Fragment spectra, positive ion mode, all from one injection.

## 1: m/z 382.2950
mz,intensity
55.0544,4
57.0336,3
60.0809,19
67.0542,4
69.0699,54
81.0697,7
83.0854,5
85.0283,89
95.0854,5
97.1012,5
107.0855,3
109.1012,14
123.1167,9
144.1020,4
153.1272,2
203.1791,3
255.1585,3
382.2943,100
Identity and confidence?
Fragments are those of a acylcarnitine. Mass fits CAR 15:2, C22H39NO4, as [M+H]+. The chain is known only by its carbons and double bonds. Observed at 6.3 min.
Annotated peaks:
  55.0544 = C4H7+
  60.0809 = C3H10N+
  67.0542 = C5H7+
  69.0699 = C5H9+
  81.0697 = C6H9+
  83.0854 = C6H11+
  85.0283 = C4H5O2+
  95.0854 = C7H11+
  97.1012 = C7H13+
  109.1012 = C8H13+
  123.1167 = C9H15+
  144.1020 = C7H14NO2+
  382.2943 = C22H40NO4+ (precursor)

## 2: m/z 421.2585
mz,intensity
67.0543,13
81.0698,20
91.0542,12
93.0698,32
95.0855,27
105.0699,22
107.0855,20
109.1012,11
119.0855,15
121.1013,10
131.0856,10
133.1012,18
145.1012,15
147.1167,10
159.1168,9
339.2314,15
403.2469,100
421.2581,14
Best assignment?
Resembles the [M+H]+ spectrum of Bufalin (CC12CCC(O)CC1CCC1C2CCC2(C)C(c3ccc(=O)oc3)CCC12O, m/z 387.2530); the precursor differs by +H2O2. (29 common, 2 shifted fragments) Likely C24H36O6, observed as [M+H]+. The link is tentative. Observed at 5.7 min.
Annotated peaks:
  67.0543 = C5H7+
  81.0698 = C6H9+
  91.0542 = C7H7+
  93.0698 = C7H9+
  95.0855 = C7H11+
  105.0699 = C8H9+
  107.0855 = C8H11+
  109.1012 = C8H13+
  119.0855 = C9H11+
  121.1013 = C9H13+
  131.0856 = C10H11+
  133.1012 = C10H13+
  145.1012 = C11H13+
  147.1167 = C11H15+
  159.1168 = C12H15+
  403.2469 = C24H35O5+ (H2O lost)
  421.2581 = C24H37O6+ (precursor)

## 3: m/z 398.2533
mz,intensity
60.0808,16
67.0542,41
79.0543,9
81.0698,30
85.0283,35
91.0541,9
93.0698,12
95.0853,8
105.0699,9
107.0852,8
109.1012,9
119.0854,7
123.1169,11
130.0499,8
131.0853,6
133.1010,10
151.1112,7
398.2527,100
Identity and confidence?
[M+H]+ of CAR 14:3;O2, C21H35NO6 (rule-based lipid annotation). Observed at 5.2 min.
Annotated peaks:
  60.0808 = C3H10N+
  67.0542 = C5H7+
  79.0543 = C6H7+
  81.0698 = C6H9+
  85.0283 = C4H5O2+
  91.0541 = C7H7+
  93.0698 = C7H9+
  95.0853 = C7H11+
  105.0699 = C8H9+
  107.0852 = C8H11+
  109.1012 = C8H13+
  119.0854 = C9H11+
  123.1169 = C9H15+
  130.0499 = C5H8NO3+
  131.0853 = C10H11+
  133.1010 = C10H13+
  151.1112 = C10H15O+
  398.2527 = C21H36NO6+ (precursor)

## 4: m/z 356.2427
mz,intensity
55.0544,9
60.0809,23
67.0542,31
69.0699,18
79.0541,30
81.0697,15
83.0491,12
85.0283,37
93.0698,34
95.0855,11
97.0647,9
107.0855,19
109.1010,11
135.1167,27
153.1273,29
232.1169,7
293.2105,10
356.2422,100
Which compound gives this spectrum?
Fragments are those of a acylcarnitine. Mass fits CAR 12:2;O, C19H33NO5, as [M+H]+. Observed at 5.6 min.
Annotated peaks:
  55.0544 = C4H7+
  60.0809 = C3H10N+
  67.0542 = C5H7+
  69.0699 = C5H9+
  79.0541 = C6H7+
  81.0697 = C6H9+
  83.0491 = C5H7O+
  85.0283 = C4H5O2+
  93.0698 = C7H9+
  95.0855 = C7H11+
  97.0647 = C6H9O+
  107.0855 = C8H11+
  109.1010 = C8H13+
  135.1167 = C10H15+
  153.1273 = C10H17O+
  232.1169 = C10H18NO5+
  293.2105 = C18H29O3+ (CH5NO2 lost)
  356.2422 = C19H34NO5+ (precursor)

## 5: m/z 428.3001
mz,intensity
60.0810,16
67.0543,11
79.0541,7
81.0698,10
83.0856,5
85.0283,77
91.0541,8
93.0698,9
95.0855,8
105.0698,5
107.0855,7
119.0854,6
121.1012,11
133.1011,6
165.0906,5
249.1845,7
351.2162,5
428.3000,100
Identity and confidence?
CAR 16:2;O2, C23H41NO6, [M+H]+; acylcarnitine by its class-specific fragments. Observed at 5.6 min.
Annotated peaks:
  60.0810 = C3H10N+
  67.0543 = C5H7+
  79.0541 = C6H7+
  81.0698 = C6H9+
  83.0856 = C6H11+
  85.0283 = C4H5O2+
  91.0541 = C7H7+
  93.0698 = C7H9+
  95.0855 = C7H11+
  105.0698 = C8H9+
  107.0855 = C8H11+
  119.0854 = C9H11+
  121.1012 = C9H13+
  133.1011 = C10H13+
  165.0906 = C10H13O2+
  249.1845 = C16H25O2+
  351.2162 = C20H31O5+ (C3H11NO lost)
  428.3000 = C23H42NO6+ (precursor)

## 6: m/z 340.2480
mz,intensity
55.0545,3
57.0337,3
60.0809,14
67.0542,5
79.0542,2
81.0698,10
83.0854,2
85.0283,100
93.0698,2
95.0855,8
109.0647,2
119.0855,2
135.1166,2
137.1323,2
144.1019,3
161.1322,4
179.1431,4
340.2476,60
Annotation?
CAR 12:2, C19H33NO4, [M+H]+; acylcarnitine by its class-specific fragments. Observed at 5.7 min.
Annotated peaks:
  60.0809 = C3H10N+
  67.0542 = C5H7+
  81.0698 = C6H9+
  85.0283 = C4H5O2+
  95.0855 = C7H11+
  161.1322 = C12H17+
  340.2476 = C19H34NO4+ (precursor)

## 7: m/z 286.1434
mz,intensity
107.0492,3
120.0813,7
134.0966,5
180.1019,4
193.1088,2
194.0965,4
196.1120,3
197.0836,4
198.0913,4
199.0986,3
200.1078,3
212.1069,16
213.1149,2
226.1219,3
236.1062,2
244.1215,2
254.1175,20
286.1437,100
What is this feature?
Composition C17H20NO3+; not identified further. Confidence 0.98. Observed at 6.3 min.
Annotated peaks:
  107.0492 = C7H7O+
  120.0813 = C8H10N+
  134.0966 = C9H12N+
  180.1019 = C10H14NO2+
  194.0965 = C14H12N+ (C3H8O3 lost)
  196.1120 = C14H14N+ (C3H6O3 lost)
  197.0836 = C13H11NO+•
  198.0913 = C13H12NO+ (C4H8O2 lost)
  199.0986 = C13H13NO+•
  212.1069 = C14H14NO+ (C3H6O2 lost)
  213.1149 = C14H15NO+•
  226.1219 = C15H16NO+ (C2H4O2 lost)
  236.1062 = C16H14NO+ (CH6O2 lost)
  254.1175 = C16H16NO2+ (CH4O lost)
  286.1437 = C17H20NO3+ (precursor)

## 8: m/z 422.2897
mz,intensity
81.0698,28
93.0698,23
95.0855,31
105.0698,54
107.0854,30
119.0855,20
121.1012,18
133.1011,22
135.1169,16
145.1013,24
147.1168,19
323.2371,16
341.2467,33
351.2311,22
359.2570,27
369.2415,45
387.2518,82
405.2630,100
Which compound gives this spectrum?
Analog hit: 12-Ketolithocholic acid | CC(CCC(=O)O)C1CCC2C3CCC4CC(O)CCC4(C)C3CC(=O)C12C | [M+NH4]+ | delta +13.9793 | +O -H2. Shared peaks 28, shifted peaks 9. Formula C24H36O5, [M+NH4]+. Likely change: CH2 oxidized to a carbonyl. The formula is firmer than the structure. Observed at 6.0 min.
Annotated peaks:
  81.0698 = C6H9+
  93.0698 = C7H9+
  95.0855 = C7H11+
  105.0698 = C8H9+
  107.0854 = C8H11+
  119.0855 = C9H11+
  121.1012 = C9H13+
  133.1011 = C10H13+
  135.1169 = C10H15+
  145.1013 = C11H13+
  147.1168 = C11H15+
  323.2371 = C23H31O+ (CH9NO4 lost)
  351.2311 = C24H31O2+ (H9NO3 lost)
  369.2415 = C24H33O3+ (2 H2O + NH3 lost)
  387.2518 = C24H35O4+ (H2O + NH3 lost)
  405.2630 = C24H37O5+ (NH3 lost)

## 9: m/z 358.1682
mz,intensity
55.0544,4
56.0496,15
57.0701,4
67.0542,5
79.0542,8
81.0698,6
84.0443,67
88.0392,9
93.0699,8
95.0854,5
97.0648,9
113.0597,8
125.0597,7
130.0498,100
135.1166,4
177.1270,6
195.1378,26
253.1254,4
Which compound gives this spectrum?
Level 4: C17H28NO5S+. Observed at 6.1 min.
Annotated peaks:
  55.0544 = C4H7+
  56.0496 = C3H6N+
  57.0701 = C4H9+
  67.0542 = C5H7+
  79.0542 = C6H7+
  81.0698 = C6H9+
  84.0443 = C4H6NO+
  88.0392 = C3H6NO2+
  93.0699 = C7H9+
  95.0854 = C7H11+
  97.0648 = C6H9O+
  113.0597 = C6H9O2+
  125.0597 = C7H9O2+
  130.0498 = C5H8NO3+
  135.1166 = C10H15+
  177.1270 = C12H17O+
  195.1378 = C12H19O2+
  253.1254 = C14H21O2S+

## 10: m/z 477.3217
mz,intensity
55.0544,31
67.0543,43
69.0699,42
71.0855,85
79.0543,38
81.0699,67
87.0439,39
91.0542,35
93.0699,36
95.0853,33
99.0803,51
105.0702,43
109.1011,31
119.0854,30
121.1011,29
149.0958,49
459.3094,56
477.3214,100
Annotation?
Composition C28H45O6+; not identified further. Confidence 0.99. Observed at 6.4 min.
Annotated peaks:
  55.0544 = C4H7+
  67.0543 = C5H7+
  69.0699 = C5H9+
  71.0855 = C5H11+
  79.0543 = C6H7+
  81.0699 = C6H9+
  87.0439 = C4H7O2+
  91.0542 = C7H7+
  93.0699 = C7H9+
  95.0853 = C7H11+
  99.0803 = C6H11O+
  105.0702 = C8H9+
  109.1011 = C8H13+
  119.0854 = C9H11+
  121.1011 = C9H13+
  149.0958 = C10H13O+
  459.3094 = C28H43O5+ (H2O lost)
  477.3214 = C28H45O6+ (precursor)

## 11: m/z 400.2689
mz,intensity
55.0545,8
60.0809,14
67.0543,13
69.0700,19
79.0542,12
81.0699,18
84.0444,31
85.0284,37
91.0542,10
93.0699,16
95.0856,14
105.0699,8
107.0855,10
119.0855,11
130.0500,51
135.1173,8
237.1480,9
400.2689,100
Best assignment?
[M+H]+ of CAR 14:2;O2, C21H37NO6 (rule-based lipid annotation). Observed at 5.4 min.
Annotated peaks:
  55.0545 = C4H7+
  60.0809 = C3H10N+
  67.0543 = C5H7+
  69.0700 = C5H9+
  79.0542 = C6H7+
  81.0699 = C6H9+
  84.0444 = C4H6NO+
  85.0284 = C4H5O2+
  91.0542 = C7H7+
  93.0699 = C7H9+
  95.0856 = C7H11+
  105.0699 = C8H9+
  107.0855 = C8H11+
  119.0855 = C9H11+
  130.0500 = C5H8NO3+
  135.1173 = C10H15+
  237.1480 = C14H21O3+
  400.2689 = C21H38NO6+ (precursor)

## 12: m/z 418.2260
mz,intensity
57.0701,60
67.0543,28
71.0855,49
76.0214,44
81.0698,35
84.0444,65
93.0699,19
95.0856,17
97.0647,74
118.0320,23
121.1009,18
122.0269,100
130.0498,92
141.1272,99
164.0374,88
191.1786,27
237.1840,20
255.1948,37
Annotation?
Ion C20H36NO6S+, likely [M+H]+ of C20H35NO6S; structure open. Class: Carboxylic acids and derivatives. Confidence 0.94. Observed at 6.4 min.
Annotated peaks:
  57.0701 = C4H9+
  67.0543 = C5H7+
  71.0855 = C5H11+
  76.0214 = C2H6NS+
  81.0698 = C6H9+
  84.0444 = C4H6NO+
  93.0699 = C7H9+
  95.0856 = C7H11+
  97.0647 = C6H9O+
  118.0320 = C4H8NOS+
  121.1009 = C9H13+
  122.0269 = C3H8NO2S+
  130.0498 = C5H8NO3+
  141.1272 = C9H17O+
  164.0374 = C5H10NO3S+
  191.1786 = C14H23+
  237.1840 = C15H25O2+
  255.1948 = C15H27O3+

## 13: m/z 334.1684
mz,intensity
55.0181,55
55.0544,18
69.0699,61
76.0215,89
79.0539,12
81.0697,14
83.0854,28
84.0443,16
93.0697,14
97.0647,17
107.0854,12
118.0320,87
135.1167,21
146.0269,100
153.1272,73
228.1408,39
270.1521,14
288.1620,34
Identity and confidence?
Ion C15H28NO5S+, likely [M+H]+ of C15H27NO5S; structure open. Class: Carboxylic acids and derivatives. Confidence 0.99. Observed at 5.9 min.
Candidates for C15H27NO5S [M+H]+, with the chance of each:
  CCCCCCCC(CC(=O)O)SCC(NC(C)=O)C(=O)O (in silico), p=11%
  CCCCCCCC(O)CC(=O)SCC(NC(C)=O)C(=O)O (in silico), p=4%
  other, p=85%
Annotated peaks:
  55.0181 = C3H3O+
  55.0544 = C4H7+
  69.0699 = C5H9+
  76.0215 = C2H6NS+
  79.0539 = C6H7+
  81.0697 = C6H9+
  83.0854 = C6H11+
  84.0443 = C4H6NO+
  93.0697 = C7H9+
  97.0647 = C6H9O+
  107.0854 = C8H11+
  118.0320 = C4H8NOS+
  135.1167 = C10H15+
  146.0269 = C5H8NO2S+
  153.1272 = C10H17O+
  228.1408 = C12H22NOS+
  270.1521 = C14H24NO2S+ (CH2O2 + H2O lost)
  288.1620 = C14H26NO3S+ (CH2O2 lost)

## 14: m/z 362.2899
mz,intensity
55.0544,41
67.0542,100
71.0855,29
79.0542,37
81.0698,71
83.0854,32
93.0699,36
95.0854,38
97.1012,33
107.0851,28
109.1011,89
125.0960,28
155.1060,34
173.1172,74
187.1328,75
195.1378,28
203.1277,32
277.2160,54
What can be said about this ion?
Composition C19H40NO5+; not identified further. Class: Fatty Acyls. Confidence 1.00. Observed at 6.4 min.
Annotated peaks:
  55.0544 = C4H7+
  67.0542 = C5H7+
  71.0855 = C5H11+
  79.0542 = C6H7+
  81.0698 = C6H9+
  83.0854 = C6H11+
  93.0699 = C7H9+
  95.0854 = C7H11+
  97.1012 = C7H13+
  107.0851 = C8H11+
  109.1011 = C8H13+
  125.0960 = C8H13O+
  155.1060 = C9H15O2+
  173.1172 = C9H17O3+
  187.1328 = C10H19O3+
  195.1378 = C12H19O2+
  203.1277 = C10H19O4+
  277.2160 = C18H29O2+ (CH11NO3 lost)

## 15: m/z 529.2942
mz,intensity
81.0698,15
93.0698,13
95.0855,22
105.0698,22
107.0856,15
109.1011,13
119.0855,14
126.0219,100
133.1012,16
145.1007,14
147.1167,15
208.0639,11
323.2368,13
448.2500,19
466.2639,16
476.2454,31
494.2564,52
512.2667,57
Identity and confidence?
Ion C26H45N2O7S+, likely [M+NH4]+ of C26H41NO7S; structure open. Class: Steroids and steroid derivatives. Confidence 0.91. Observed at 5.2 min.
Annotated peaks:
  81.0698 = C6H9+
  93.0698 = C7H9+
  95.0855 = C7H11+
  105.0698 = C8H9+
  107.0856 = C8H11+
  109.1011 = C8H13+
  119.0855 = C9H11+
  126.0219 = C2H8NO3S+
  133.1012 = C10H13+
  145.1007 = C11H13+
  147.1167 = C11H15+
  208.0639 = C7H14NO4S+
  448.2500 = C25H38NO4S+ (CH7NO3 lost)
  466.2639 = C25H40NO5S+ (CH5NO2 lost)
  476.2454 = C26H38NO5S+ (2 H2O + NH3 lost)
  494.2564 = C26H40NO6S+ (H2O + NH3 lost)
  512.2667 = C26H42NO7S+ (NH3 lost)

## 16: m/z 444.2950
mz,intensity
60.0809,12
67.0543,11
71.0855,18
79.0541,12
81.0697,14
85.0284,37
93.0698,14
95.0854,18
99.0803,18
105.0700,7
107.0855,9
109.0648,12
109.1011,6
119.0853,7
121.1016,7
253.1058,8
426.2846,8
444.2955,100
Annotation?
Ion C23H42NO7+, likely [M+H]+ of C23H41NO7; structure open. Class: Fatty Acyls. Confidence 0.80. Observed at 5.2 min.
Annotated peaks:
  60.0809 = C3H10N+
  67.0543 = C5H7+
  71.0855 = C5H11+
  79.0541 = C6H7+
  81.0697 = C6H9+
  85.0284 = C4H5O2+
  93.0698 = C7H9+
  95.0854 = C7H11+
  99.0803 = C6H11O+
  105.0700 = C8H9+
  107.0855 = C8H11+
  109.0648 = C7H9O+
  109.1011 = C8H13+
  119.0853 = C9H11+
  121.1016 = C9H13+
  426.2846 = C23H40NO6+ (H2O lost)
  444.2955 = C23H42NO7+ (precursor)

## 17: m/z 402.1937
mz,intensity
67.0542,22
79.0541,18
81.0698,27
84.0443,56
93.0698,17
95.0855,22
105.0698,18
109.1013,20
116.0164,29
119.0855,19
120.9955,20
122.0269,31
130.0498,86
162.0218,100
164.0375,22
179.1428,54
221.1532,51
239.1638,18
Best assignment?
Composition C19H32NO6S+; not identified further. Class: Carboxylic acids and derivatives. Confidence 0.95. Observed at 5.6 min.
Annotated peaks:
  67.0542 = C5H7+
  79.0541 = C6H7+
  81.0698 = C6H9+
  84.0443 = C4H6NO+
  93.0698 = C7H9+
  95.0855 = C7H11+
  105.0698 = C8H9+
  109.1013 = C8H13+
  116.0164 = C4H6NOS+
  119.0855 = C9H11+
  120.9955 = C3H5O3S+
  122.0269 = C3H8NO2S+
  130.0498 = C5H8NO3+
  162.0218 = C5H8NO3S+
  164.0375 = C5H10NO3S+
  179.1428 = C12H19O+
  221.1532 = C14H21O2+
  239.1638 = C14H23O3+

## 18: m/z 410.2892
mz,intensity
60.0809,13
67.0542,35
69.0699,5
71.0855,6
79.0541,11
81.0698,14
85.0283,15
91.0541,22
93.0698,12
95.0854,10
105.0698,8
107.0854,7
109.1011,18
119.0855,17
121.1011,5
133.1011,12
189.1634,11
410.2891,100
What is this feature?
Fragments are those of a acylcarnitine. Mass fits CAR 16:3;O, C23H39NO5, as [M+H]+. Observed at 6.1 min.
Annotated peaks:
  60.0809 = C3H10N+
  67.0542 = C5H7+
  69.0699 = C5H9+
  71.0855 = C5H11+
  79.0541 = C6H7+
  81.0698 = C6H9+
  85.0283 = C4H5O2+
  91.0541 = C7H7+
  93.0698 = C7H9+
  95.0854 = C7H11+
  105.0698 = C8H9+
  107.0854 = C8H11+
  109.1011 = C8H13+
  119.0855 = C9H11+
  121.1011 = C9H13+
  133.1011 = C10H13+
  189.1634 = C14H21+
  410.2891 = C23H40NO5+ (precursor)

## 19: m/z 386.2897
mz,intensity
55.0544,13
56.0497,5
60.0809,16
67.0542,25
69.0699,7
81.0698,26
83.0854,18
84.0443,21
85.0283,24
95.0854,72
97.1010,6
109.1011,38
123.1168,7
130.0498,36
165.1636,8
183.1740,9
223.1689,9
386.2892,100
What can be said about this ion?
Composition C21H40NO5+; not identified further. Confidence 1.00. Observed at 6.2 min.
Annotated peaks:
  55.0544 = C4H7+
  56.0497 = C3H6N+
  60.0809 = C3H10N+
  67.0542 = C5H7+
  69.0699 = C5H9+
  81.0698 = C6H9+
  83.0854 = C6H11+
  84.0443 = C4H6NO+
  85.0283 = C4H5O2+
  95.0854 = C7H11+
  97.1010 = C7H13+
  109.1011 = C8H13+
  123.1168 = C9H15+
  130.0498 = C5H8NO3+
  165.1636 = C12H21+
  183.1740 = C12H23O+
  223.1689 = C14H23O2+
  386.2892 = C21H40NO5+ (precursor)

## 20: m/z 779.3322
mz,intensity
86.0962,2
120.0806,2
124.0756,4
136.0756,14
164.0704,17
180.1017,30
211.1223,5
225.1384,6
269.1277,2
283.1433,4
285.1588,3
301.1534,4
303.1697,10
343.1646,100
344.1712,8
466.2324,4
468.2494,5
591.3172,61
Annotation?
Unassigned. Observed at 5.4 min.

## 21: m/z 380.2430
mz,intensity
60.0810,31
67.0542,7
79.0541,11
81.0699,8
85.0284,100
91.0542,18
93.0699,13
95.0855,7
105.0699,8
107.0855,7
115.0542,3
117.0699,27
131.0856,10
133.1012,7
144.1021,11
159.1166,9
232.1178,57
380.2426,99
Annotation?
Lipid: CAR 14:4;O (C21H33NO5, [M+H]+). Observed at 5.5 min.
Annotated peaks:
  60.0810 = C3H10N+
  67.0542 = C5H7+
  79.0541 = C6H7+
  81.0699 = C6H9+
  85.0284 = C4H5O2+
  91.0542 = C7H7+
  93.0699 = C7H9+
  95.0855 = C7H11+
  105.0699 = C8H9+
  107.0855 = C8H11+
  117.0699 = C9H9+
  131.0856 = C10H11+
  133.1012 = C10H13+
  144.1021 = C7H14NO2+
  159.1166 = C12H15+
  232.1178 = C10H18NO5+
  380.2426 = C21H34NO5+ (precursor)

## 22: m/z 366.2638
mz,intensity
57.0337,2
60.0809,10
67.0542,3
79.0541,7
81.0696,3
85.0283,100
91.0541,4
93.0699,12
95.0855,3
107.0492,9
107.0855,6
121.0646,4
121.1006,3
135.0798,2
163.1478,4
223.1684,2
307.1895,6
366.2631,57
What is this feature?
Lipid: CAR 14:3 (C21H35NO4, [M+H]+). Observed at 6.1 min.
Annotated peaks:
  60.0809 = C3H10N+
  79.0541 = C6H7+
  85.0283 = C4H5O2+
  93.0699 = C7H9+
  107.0492 = C7H7O+
  107.0855 = C8H11+
  121.0646 = C8H9O+
  163.1478 = C12H19+
  307.1895 = C18H27O4+ (C3H9N lost)
  366.2631 = C21H36NO4+ (precursor)

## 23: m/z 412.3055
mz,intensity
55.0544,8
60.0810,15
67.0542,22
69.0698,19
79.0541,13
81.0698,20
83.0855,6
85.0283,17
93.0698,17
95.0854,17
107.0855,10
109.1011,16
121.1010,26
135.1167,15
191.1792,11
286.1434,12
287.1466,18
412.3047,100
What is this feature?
Lipid: CAR 16:2;O (C23H41NO5, [M+H]+). The places of the oxygens and of any double bond are not determined. Observed at 6.4 min.
Annotated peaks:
  55.0544 = C4H7+
  60.0810 = C3H10N+
  67.0542 = C5H7+
  69.0698 = C5H9+
  79.0541 = C6H7+
  81.0698 = C6H9+
  83.0855 = C6H11+
  85.0283 = C4H5O2+
  93.0698 = C7H9+
  95.0854 = C7H11+
  107.0855 = C8H11+
  109.1011 = C8H13+
  121.1010 = C9H13+
  135.1167 = C10H15+
  191.1792 = C14H23+
  412.3047 = C23H42NO5+ (precursor)

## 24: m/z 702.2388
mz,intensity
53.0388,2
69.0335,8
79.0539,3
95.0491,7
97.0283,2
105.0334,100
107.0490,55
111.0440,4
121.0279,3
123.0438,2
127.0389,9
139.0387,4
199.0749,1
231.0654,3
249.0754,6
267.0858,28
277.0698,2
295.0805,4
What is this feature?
Ion C34H40NO15+, likely [M+NH4]+ of C34H36O15; structure open. Confidence 0.98. Observed at 5.8 min.
Annotated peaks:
  69.0335 = C4H5O+
  95.0491 = C6H7O+
  105.0334 = C7H5O+
  107.0490 = C7H7O+
  111.0440 = C6H7O2+
  127.0389 = C6H7O3+
  249.0754 = C13H13O5+
  267.0858 = C13H15O6+
  295.0805 = C14H15O7+

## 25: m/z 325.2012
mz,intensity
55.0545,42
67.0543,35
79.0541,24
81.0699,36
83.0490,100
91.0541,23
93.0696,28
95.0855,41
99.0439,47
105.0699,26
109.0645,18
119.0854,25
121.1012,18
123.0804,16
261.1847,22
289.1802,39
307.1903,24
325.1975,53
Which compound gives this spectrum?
No annotation. Observed at 5.2 min.

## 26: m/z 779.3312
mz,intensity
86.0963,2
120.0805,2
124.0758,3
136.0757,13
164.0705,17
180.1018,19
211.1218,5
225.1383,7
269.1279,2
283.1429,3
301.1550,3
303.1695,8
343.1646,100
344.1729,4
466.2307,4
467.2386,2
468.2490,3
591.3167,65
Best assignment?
Not annotated. Observed at 5.5 min.

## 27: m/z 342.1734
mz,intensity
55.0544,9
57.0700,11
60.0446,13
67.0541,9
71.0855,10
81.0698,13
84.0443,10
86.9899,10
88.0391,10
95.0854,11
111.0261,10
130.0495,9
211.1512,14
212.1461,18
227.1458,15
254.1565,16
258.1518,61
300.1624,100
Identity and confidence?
Ion C17H28NO4S+, likely [M+H]+ of C17H27NO4S; structure open. Confidence 0.70. Observed at 6.4 min.
Annotated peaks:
  55.0544 = C4H7+
  57.0700 = C4H9+
  60.0446 = C2H6NO+
  67.0541 = C5H7+
  71.0855 = C5H11+
  81.0698 = C6H9+
  84.0443 = C4H6NO+
  86.9899 = C3H3OS+
  88.0391 = C3H6NO2+
  95.0854 = C7H11+
  111.0261 = C6H7S+
  130.0495 = C5H8NO3+
  211.1512 = C13H23S+
  212.1461 = C12H22NS+
  227.1458 = C13H23OS+
  254.1565 = C14H24NOS+ (C3H4O3 lost)
  258.1518 = C13H24NO2S+ (C4H4O2 lost)
  300.1624 = C15H26NO3S+ (C2H2O lost)

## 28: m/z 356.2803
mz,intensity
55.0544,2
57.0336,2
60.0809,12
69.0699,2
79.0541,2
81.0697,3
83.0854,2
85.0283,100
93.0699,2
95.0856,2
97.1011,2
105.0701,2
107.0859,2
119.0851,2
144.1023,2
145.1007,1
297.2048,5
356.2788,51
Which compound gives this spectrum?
Fragments are those of a acylcarnitine. Mass fits CAR 13:1, C20H37NO4, as [M+H]+. The chain is known only by its carbons and double bonds. Observed at 6.2 min.
Annotated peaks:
  60.0809 = C3H10N+
  85.0283 = C4H5O2+
  297.2048 = C17H29O4+ (C3H9N lost)
  356.2788 = C20H38NO4+ (precursor)

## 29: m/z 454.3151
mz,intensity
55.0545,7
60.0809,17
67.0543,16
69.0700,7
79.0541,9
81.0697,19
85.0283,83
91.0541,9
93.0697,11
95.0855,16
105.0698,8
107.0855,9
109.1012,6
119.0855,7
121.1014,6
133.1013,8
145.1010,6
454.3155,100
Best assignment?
[M+H]+ of CAR 18:3;O2, C25H43NO6 (rule-based lipid annotation). Observed at 5.8 min.
Annotated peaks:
  55.0545 = C4H7+
  60.0809 = C3H10N+
  67.0543 = C5H7+
  69.0700 = C5H9+
  79.0541 = C6H7+
  81.0697 = C6H9+
  85.0283 = C4H5O2+
  91.0541 = C7H7+
  93.0697 = C7H9+
  95.0855 = C7H11+
  105.0698 = C8H9+
  107.0855 = C8H11+
  109.1012 = C8H13+
  119.0855 = C9H11+
  121.1014 = C9H13+
  133.1013 = C10H13+
  145.1010 = C11H13+
  454.3155 = C25H44NO6+ (precursor)

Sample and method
Organism or sample type: Mus musculus
MS platform: Q Exactive
Study: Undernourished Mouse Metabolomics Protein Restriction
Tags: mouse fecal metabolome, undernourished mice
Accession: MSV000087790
